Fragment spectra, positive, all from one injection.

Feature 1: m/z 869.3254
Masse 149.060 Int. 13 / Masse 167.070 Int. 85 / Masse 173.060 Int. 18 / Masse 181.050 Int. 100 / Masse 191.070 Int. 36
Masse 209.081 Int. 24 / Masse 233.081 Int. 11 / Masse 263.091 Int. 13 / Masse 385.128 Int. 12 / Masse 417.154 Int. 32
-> The ion is C44H53O18+. tR 3.7 min.
Peak formulas, by exact mass: 149.060 C9H9O2+; 167.070 C9H11O3+; 173.060 C11H9O2+; 181.050 C9H9O4+; 191.070 C11H11O3+; 209.081 C11H13O4+; 233.081 C13H13O4+; 263.091 C14H15O5+; 385.128 C21H21O7+; 417.154 C22H25O8+

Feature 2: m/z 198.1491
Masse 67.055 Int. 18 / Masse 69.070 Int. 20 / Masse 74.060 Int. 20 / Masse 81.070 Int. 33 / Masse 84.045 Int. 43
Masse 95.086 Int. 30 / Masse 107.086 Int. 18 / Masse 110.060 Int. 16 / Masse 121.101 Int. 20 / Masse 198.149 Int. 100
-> The ion is C11H20NO2+. tR 3.9 min.
Peak formulas, by exact mass: 67.055 C5H7+ (C6H13NO2 lost); 69.070 C5H9+ (C6H11NO2 lost); 74.060 C3H8NO+ (C8H12O lost); 81.070 C6H9+ (C5H11NO2 lost); 84.045 C4H6NO+ (C7H14O lost); 95.086 C7H11+ (C4H9NO2 lost); 107.086 C8H11+ (C3H9NO2 lost); 110.060 C6H8NO+ (C5H12O lost); 121.101 C9H13+ (C2H7NO2 lost); 198.149 precursor

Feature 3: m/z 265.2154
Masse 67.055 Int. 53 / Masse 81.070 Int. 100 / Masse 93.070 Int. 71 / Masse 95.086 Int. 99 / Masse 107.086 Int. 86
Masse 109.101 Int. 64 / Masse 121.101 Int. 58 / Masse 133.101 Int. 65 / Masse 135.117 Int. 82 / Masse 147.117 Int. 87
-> The ion is C17H29O2+. tR 3.9 min.
Peak formulas, by exact mass: 67.055 C5H7+ (C12H22O2 lost); 81.070 C6H9+ (C11H20O2 lost); 93.070 C7H9+ (C10H20O2 lost); 95.086 C7H11+ (C10H18O2 lost); 107.086 C8H11+ (C9H18O2 lost); 109.101 C8H13+ (C9H16O2 lost); 121.101 C9H13+ (C8H16O2 lost); 133.101 C10H13+ (C7H16O2 lost); 135.117 C10H15+ (C7H14O2 lost); 147.117 C11H15+ (C6H14O2 lost)

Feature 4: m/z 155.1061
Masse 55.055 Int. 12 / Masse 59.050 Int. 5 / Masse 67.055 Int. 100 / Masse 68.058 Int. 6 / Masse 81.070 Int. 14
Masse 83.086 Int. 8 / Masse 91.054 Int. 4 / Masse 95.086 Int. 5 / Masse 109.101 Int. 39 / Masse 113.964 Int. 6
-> The ion is C9H15O2+. tR 3.8 min.
Peak formulas, by exact mass: 55.055 C4H7+ (C5H8O2 lost); 59.050 C3H7O+ (C6H8O lost); 67.055 C5H7+ (C4H8O2 lost); 81.070 C6H9+ (C3H6O2 lost); 83.086 C6H11+ (C3H4O2 lost); 91.054 C7H7+ (C2H8O2 lost); 95.086 C7H11+ (C2H4O2 lost); 109.101 C8H13+ (CH2O2 lost)

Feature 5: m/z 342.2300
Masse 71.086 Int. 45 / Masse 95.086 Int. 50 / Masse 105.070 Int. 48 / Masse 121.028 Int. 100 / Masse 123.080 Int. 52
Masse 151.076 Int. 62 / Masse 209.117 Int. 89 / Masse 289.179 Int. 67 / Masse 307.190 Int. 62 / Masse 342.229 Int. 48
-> The ion is C18H32NO5+. tR 3.8 min.
Peak formulas, by exact mass: 71.086 C5H11+; 95.086 C7H11+; 105.070 C8H9+; 121.028 C7H5O2+; 123.080 C8H11O+; 151.076 C9H11O2+ (C9H21NO3 lost); 209.117 C12H17O3+ (C6H15NO2 lost); 289.179 C18H25O3+ (2 H2O + NH3 lost); 307.190 C18H27O4+ (H2O + NH3 lost); 342.229 precursor

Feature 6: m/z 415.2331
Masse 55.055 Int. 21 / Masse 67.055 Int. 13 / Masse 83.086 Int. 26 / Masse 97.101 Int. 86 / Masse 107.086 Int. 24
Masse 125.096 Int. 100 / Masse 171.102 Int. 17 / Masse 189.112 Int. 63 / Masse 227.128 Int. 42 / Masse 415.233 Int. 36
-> The ion is C21H35O8+. tR 3.9 min.
Peak formulas, by exact mass: 55.055 C4H7+; 67.055 C5H7+; 83.086 C6H11+; 97.101 C7H13+; 107.086 C8H11+; 125.096 C8H13O+; 171.102 C9H15O3+; 189.112 C9H17O4+; 227.128 C12H19O4+ (C9H16O4 lost); 415.233 precursor

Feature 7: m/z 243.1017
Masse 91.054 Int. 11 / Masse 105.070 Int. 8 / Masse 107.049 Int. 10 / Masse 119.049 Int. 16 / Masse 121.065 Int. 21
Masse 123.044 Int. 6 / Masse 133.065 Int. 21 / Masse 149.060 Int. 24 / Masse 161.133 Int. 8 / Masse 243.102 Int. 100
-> The ion is C15H15O3+. tR 3.9 min.
Peak formulas, by exact mass: 91.054 C7H7+ (C8H8O3 lost); 105.070 C8H9+ (C7H6O3 lost); 107.049 C7H7O+ (C8H8O2 lost); 119.049 C8H7O+ (C7H8O2 lost); 121.065 C8H9O+ (C7H6O2 lost); 123.044 C7H7O2+ (C8H8O lost); 133.065 C9H9O+ (C6H6O2 lost); 149.060 C9H9O2+ (C6H6O lost); 243.102 precursor

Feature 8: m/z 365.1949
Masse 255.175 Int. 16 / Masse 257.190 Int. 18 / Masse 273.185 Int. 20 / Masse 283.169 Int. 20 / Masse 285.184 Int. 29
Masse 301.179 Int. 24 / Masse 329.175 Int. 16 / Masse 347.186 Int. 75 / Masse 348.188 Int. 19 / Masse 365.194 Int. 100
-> Ion C20H29O6+, likely [M+H]+ of C20H28O6; structure open. tR 3.7 min.
Peak formulas, by exact mass: 255.175 C18H23O+ (C2H6O5 lost); 257.190 C18H25O+ (C2H4O5 lost); 273.185 C18H25O2+ (C2H4O4 lost); 283.169 C19H23O2+ (CH6O4 lost); 285.184 C19H25O2+ (CH4O4 lost); 301.179 C19H25O3+ (CH2O2 + H2O lost); 329.175 C20H25O4+ (2 H2O lost); 347.186 C20H27O5+ (H2O lost); 365.194 precursor

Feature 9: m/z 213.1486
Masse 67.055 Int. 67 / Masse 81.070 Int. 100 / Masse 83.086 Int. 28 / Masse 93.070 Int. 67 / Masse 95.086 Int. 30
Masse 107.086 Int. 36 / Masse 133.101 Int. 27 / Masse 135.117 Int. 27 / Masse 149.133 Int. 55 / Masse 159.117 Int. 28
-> The ion is C12H21O3+. tR 3.8 min.
Peak formulas, by exact mass: 67.055 C5H7+ (C7H14O3 lost); 81.070 C6H9+ (C6H12O3 lost); 83.086 C6H11+ (C6H10O3 lost); 93.070 C7H9+ (C5H12O3 lost); 95.086 C7H11+ (C5H10O3 lost); 107.086 C8H11+ (C4H10O3 lost); 133.101 C10H13+ (C2H8O3 lost); 135.117 C10H15+ (C2H6O3 lost); 149.133 C11H17+ (CH2O2 + H2O lost); 159.117 C12H15+ (3 H2O lost)

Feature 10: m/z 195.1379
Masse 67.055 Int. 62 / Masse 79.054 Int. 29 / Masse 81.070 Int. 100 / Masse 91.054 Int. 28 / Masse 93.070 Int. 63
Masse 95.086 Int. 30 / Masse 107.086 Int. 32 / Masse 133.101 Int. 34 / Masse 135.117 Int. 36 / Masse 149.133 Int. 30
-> The ion is C12H19O2+. tR 3.8 min.
Peak formulas, by exact mass: 67.055 C5H7+ (C7H12O2 lost); 79.054 C6H7+ (C6H12O2 lost); 81.070 C6H9+ (C6H10O2 lost); 91.054 C7H7+ (C5H12O2 lost); 93.070 C7H9+ (C5H10O2 lost); 95.086 C7H11+ (C5H8O2 lost); 107.086 C8H11+ (C4H8O2 lost); 133.101 C10H13+ (C2H6O2 lost); 135.117 C10H15+ (C2H4O2 lost); 149.133 C11H17+ (CH2O2 lost)

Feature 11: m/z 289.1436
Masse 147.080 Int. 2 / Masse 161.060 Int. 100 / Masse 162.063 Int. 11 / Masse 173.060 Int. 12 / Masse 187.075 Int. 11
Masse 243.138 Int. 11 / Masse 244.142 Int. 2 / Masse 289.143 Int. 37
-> The ion is C17H21O4+. Class: Prenol lipids. tR 3.8 min.
Peak formulas, by exact mass: 161.060 C10H9O2+ (C7H12O2 lost); 173.060 C11H9O2+ (C6H12O2 lost); 187.075 C12H11O2+ (C5H10O2 lost); 243.138 C16H19O2+ (CH2O2 lost); 289.143 precursor

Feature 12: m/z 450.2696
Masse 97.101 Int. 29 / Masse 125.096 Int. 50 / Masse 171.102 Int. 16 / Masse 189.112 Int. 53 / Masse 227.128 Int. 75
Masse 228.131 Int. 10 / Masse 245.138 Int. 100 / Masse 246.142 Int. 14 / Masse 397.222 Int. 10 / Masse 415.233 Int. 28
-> Tentative composition C21H40NO9+. tR 3.9 min.
Peak formulas, by exact mass: 97.101 C7H13+; 125.096 C8H13O+; 171.102 C9H15O3+; 189.112 C9H17O4+; 227.128 C12H19O4+; 245.138 C12H21O5+; 397.222 C21H33O7+ (2 H2O + NH3 lost); 415.233 C21H35O8+ (H2O + NH3 lost)

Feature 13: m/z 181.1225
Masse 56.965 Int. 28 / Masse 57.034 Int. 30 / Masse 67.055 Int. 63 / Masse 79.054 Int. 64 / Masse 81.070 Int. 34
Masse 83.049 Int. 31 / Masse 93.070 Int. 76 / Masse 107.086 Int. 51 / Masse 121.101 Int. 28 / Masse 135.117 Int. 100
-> The ion is C11H17O2+. tR 3.7 min.
Peak formulas, by exact mass: 57.034 C3H5O+ (C8H12O lost); 67.055 C5H7+ (C6H10O2 lost); 79.054 C6H7+ (C5H10O2 lost); 81.070 C6H9+ (C5H8O2 lost); 83.049 C5H7O+ (C6H10O lost); 93.070 C7H9+ (C4H8O2 lost); 107.086 C8H11+ (C3H6O2 lost); 121.101 C9H13+ (C2H4O2 lost); 135.117 C10H15+ (CH2O2 lost)

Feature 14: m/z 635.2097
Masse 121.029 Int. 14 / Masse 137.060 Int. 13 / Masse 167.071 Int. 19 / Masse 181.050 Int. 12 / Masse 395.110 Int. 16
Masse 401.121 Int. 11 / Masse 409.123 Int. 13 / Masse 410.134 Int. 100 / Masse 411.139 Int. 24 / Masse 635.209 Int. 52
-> Ion C32H36NaO12+, likely [M+Na]+ of C32H36O12; structure open. Class: Furanoid lignans. tR 3.7 min.
Possible structures for C32H36O12 [M+Na]+ (probability): COc1cc(C2OCC3C(c4cc(OC)c(OC(CO)C(=O)c5cc(OC)c(O)c(OC)c5)c(OC)c4)OCC23)ccc1O (in silico) (10%); not listed (90%)
Peak formulas, by exact mass: 121.029 C7H5O2+; 137.060 C8H9O2+; 167.071 C9H11O3+; 181.050 C9H9O4+; 395.110 C20H20NaO7+; 635.209 precursor

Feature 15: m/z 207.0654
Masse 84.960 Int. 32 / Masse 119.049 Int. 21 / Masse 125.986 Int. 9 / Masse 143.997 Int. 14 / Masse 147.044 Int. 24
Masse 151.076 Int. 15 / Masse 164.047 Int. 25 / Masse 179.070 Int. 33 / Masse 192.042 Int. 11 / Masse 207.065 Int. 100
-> The ion is C11H11O4+. tR 3.7 min.
Peak formulas, by exact mass: 119.049 C8H7O+ (C3H4O3 lost); 147.044 C9H7O2+ (C2H4O2 lost); 151.076 C9H11O2+ (C2O2 lost); 164.047 C9H8O3+•; 179.070 C10H11O3+ (CO lost); 192.042 C10H8O4+•; 207.065 precursor

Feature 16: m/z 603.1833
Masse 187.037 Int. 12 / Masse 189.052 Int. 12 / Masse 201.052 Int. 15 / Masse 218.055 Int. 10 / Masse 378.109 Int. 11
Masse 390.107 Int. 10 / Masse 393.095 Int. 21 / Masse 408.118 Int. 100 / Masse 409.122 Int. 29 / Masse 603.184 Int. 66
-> Ion C31H32NaO11+, likely [M+Na]+ of C31H32O11; structure open. Class: 2-arylbenzofuran flavonoids. tR 3.7 min.
Possible structures for C31H32O11 [M+Na]+ (probability): COc1cc(C(=O)C(CO)Oc2c(OC)cc(C3Oc4c(OC)cc(C=CC=O)cc4C3CO)cc2OC)ccc1O (in silico) (16%); not listed (84%)
Peak formulas, by exact mass: 187.037 C9H8NaO3+; 189.052 C9H10NaO3+; 201.052 C10H10NaO3+; 218.055 C10H11NaO4+•; 603.184 precursor

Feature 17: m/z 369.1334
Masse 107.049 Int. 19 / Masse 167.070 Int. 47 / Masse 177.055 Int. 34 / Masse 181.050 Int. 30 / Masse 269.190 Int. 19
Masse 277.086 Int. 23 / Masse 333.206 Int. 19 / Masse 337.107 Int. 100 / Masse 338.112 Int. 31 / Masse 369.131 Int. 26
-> The ion is C21H21O6+. tR 3.7 min.
Peak formulas, by exact mass: 107.049 C7H7O+; 167.070 C9H11O3+; 177.055 C10H9O3+ (C11H12O3 lost); 181.050 C9H9O4+ (C12H12O2 lost); 277.086 C18H13O3+ (C3H8O3 lost); 337.107 C20H17O5+ (CH4O lost); 369.131 precursor

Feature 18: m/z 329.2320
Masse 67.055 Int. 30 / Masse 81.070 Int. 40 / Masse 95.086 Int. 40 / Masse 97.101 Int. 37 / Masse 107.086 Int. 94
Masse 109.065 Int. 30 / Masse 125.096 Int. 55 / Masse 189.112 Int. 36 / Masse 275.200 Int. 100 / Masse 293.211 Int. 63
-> The ion is C18H33O5+. tR 3.7 min.
Peak formulas, by exact mass: 67.055 C5H7+; 81.070 C6H9+; 95.086 C7H11+; 97.101 C7H13+; 107.086 C8H11+; 109.065 C7H9O+; 125.096 C8H13O+; 189.112 C9H17O4+ (C9H16O lost); 275.200 C18H27O2+ (3 H2O lost); 293.211 C18H29O3+ (2 H2O lost)

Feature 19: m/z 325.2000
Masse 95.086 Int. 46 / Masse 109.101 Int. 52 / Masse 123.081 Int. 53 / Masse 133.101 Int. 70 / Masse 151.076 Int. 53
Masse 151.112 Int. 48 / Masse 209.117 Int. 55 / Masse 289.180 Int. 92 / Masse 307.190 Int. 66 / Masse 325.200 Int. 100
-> The ion is C18H29O5+. tR 3.8 min.
Peak formulas, by exact mass: 95.086 C7H11+; 109.101 C8H13+; 123.081 C8H11O+; 133.101 C10H13+ (C8H16O5 lost); 151.076 C9H11O2+ (C9H18O3 lost); 151.112 C10H15O+ (C8H14O4 lost); 209.117 C12H17O3+ (C6H12O2 lost); 289.180 C18H25O3+ (2 H2O lost); 307.190 C18H27O4+ (H2O lost); 325.200 precursor

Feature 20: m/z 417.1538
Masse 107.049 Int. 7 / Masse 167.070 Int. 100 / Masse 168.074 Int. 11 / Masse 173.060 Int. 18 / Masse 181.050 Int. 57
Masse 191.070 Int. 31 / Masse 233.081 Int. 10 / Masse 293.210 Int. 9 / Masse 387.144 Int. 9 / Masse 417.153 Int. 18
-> The ion is C22H25O8+. Class: Furanoid lignans. tR 3.8 min.
Peak formulas, by exact mass: 107.049 C7H7O+; 167.070 C9H11O3+; 173.060 C11H9O2+; 181.050 C9H9O4+; 191.070 C11H11O3+; 233.081 C13H13O4+ (C9H12O4 lost); 387.144 C21H23O7+ (CH2O lost); 417.153 precursor

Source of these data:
Mass spectrometer: Q Exactive
Study design: Fecal metabolomics of male Sprague Dawley rats fed a control diet or a prebiotic diet (galactooligosaccharides and polydextrose) over several weeks. Samples were collected at two research sites, alongside environmental and blank controls.
Material: bedding
Run type: medium control
Study: ONR RatStudy
